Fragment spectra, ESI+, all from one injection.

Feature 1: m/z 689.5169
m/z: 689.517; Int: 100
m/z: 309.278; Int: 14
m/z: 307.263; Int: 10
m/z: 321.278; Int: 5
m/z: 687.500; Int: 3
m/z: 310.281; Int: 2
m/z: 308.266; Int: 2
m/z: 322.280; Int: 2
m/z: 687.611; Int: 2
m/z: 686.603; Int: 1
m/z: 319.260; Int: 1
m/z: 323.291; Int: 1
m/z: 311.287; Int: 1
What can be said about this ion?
C36H74NaO10+; most likely C36H74O10 as [M+Na]+. No structure assigned. Another ion of the same compound would help confirm this. Eluted at 11.5 min.

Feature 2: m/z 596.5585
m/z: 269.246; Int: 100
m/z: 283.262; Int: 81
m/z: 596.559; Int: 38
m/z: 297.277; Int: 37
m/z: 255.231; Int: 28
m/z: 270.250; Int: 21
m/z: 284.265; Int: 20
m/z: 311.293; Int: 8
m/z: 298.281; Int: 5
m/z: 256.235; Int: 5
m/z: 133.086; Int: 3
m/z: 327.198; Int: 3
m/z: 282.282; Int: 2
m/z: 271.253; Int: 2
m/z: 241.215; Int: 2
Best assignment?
Ion formula C37H74NO4+; adduct and structure open. Eluted at 11.6 min.
Peaks:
255.231 C16H31O2+
269.246 C17H33O2+
283.262 C18H35O2+
297.277 C19H37O2+
311.293 C20H39O2+
596.559 precursor

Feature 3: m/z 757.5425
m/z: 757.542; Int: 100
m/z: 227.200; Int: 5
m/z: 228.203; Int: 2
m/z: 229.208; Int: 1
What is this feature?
C40H78NaO11+; most likely C40H78O11 as [M+Na]+. No structure assigned. Likely class: Glycerolipids. Another ion of the same compound would help confirm this. Eluted at 12.2 min.
Peaks:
227.200 C14H27O2+
757.542 precursor

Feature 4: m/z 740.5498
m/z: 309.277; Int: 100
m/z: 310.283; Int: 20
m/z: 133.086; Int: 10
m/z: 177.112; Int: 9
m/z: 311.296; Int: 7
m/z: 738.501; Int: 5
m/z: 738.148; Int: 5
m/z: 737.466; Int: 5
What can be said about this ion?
C38H78NO12+; most likely C38H74O12 as [M+NH4]+. No structure assigned. Eluted at 10.3 min.
Peaks:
133.086 C6H13O3+
177.112 C8H17O4+
309.277 C20H37O2+
311.296 C20H39O2+
Chance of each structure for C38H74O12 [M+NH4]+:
CCCCCCCCC=CCCCCCCCC(=O)OCCOCCOCCOCCOCCOCCOCCOCCOCCOCCO (in silico): 22%
not listed: 78%

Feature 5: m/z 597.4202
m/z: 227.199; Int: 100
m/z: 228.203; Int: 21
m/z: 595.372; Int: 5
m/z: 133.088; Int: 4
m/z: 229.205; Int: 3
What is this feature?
C30H61O11+; most likely C30H60O11 as [M+H]+. No structure assigned. Eluted at 8.5 min.
Peaks:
227.199 C14H27O2+
Chance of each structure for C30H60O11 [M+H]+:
CCCCCCCCCCCC(=O)OCCOCCOCCOCCOCCOCCOCCOCCOCCO: 49%
not listed: 51%

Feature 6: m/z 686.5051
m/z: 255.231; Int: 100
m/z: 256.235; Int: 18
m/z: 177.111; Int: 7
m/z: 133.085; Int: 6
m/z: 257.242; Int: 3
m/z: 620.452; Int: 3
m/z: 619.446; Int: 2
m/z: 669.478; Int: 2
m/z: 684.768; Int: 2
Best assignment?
C34H72NO12+; most likely C34H68O12 as [M+NH4]+. No structure assigned. Likely class: Fatty Acyls. Eluted at 9.4 min.
Peaks:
133.085 C6H13O3+
177.111 C8H17O4+
255.231 C16H31O2+
Chance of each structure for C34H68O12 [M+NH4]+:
CCCCCCCCCCCCCC(=O)OCCOCCOCCOCCOCCOCCOCCOCCOCCOCCO: 51%
not listed: 49%

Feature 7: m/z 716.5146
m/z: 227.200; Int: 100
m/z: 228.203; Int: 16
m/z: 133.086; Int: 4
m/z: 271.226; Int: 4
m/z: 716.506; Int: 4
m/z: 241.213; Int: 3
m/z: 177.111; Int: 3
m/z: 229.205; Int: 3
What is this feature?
C35H74NO13+; most likely C35H70O13 as [M+NH4]+. No structure assigned. Likely class: Fatty Acyls. Eluted at 8.7 min.
Peaks:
133.086 C6H13O3+
227.200 C14H27O2+
271.226 C16H31O3+
Chance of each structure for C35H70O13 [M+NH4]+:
CCCCCCCCCCCC(=O)OCCOCCOCCOCCOCCOCCOCCOCCOCCOCCOCCOC: 48%
not listed: 52%

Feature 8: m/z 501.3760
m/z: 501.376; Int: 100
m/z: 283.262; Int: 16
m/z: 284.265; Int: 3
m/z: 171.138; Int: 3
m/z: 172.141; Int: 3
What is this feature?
C26H54NaO7+; most likely C26H54O7 as [M+Na]+. No structure assigned. Likely class: Organooxygen compounds. Another ion of the same compound would help confirm this. Eluted at 10.0 min.
Peaks:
171.138 C10H19O2+
283.262 C18H35O2+
501.376 precursor

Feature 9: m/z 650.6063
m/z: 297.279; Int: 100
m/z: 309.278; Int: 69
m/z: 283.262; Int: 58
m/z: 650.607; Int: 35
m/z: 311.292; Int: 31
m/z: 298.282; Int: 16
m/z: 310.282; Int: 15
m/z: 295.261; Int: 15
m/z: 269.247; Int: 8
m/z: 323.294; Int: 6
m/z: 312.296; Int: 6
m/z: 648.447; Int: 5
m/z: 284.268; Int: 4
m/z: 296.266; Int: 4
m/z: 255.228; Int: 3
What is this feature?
Ion formula C41H80NO4+; adduct and structure open. Another ion of the same compound would help confirm this. Eluted at 12.2 min.
Peaks:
269.247 C17H33O2+
283.262 C18H35O2+
295.261 C19H35O2+
297.279 C19H37O2+
309.278 C20H37O2+
311.292 C20H39O2+
323.294 C21H39O2+
650.607 precursor

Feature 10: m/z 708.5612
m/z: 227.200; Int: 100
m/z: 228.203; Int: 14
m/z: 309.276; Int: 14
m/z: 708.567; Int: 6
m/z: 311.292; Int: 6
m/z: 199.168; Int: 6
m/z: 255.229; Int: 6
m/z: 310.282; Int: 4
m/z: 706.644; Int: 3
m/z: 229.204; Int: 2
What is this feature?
C38H78NO10+; most likely C38H74O10 as [M+NH4]+. No structure assigned. Likely class: Glycerolipids. Eluted at 12.3 min.
Peaks:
199.168 C12H23O2+
227.200 C14H27O2+
255.229 C16H31O2+
309.276 C20H37O2+
311.292 C20H39O2+
708.567 precursor
Chance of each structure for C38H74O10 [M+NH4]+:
CCCCCCCCCCCC(=O)OCCOCCOCCOCCOCCOCCOCCOC(=O)CCCCCCCCCCC: 48%
not listed: 52%

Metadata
Study organism: Homo sapiens
Mass spectrometer: maXis
Sample: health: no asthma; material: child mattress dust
Study: Mattress Dust
Tags: asthma
MassIVE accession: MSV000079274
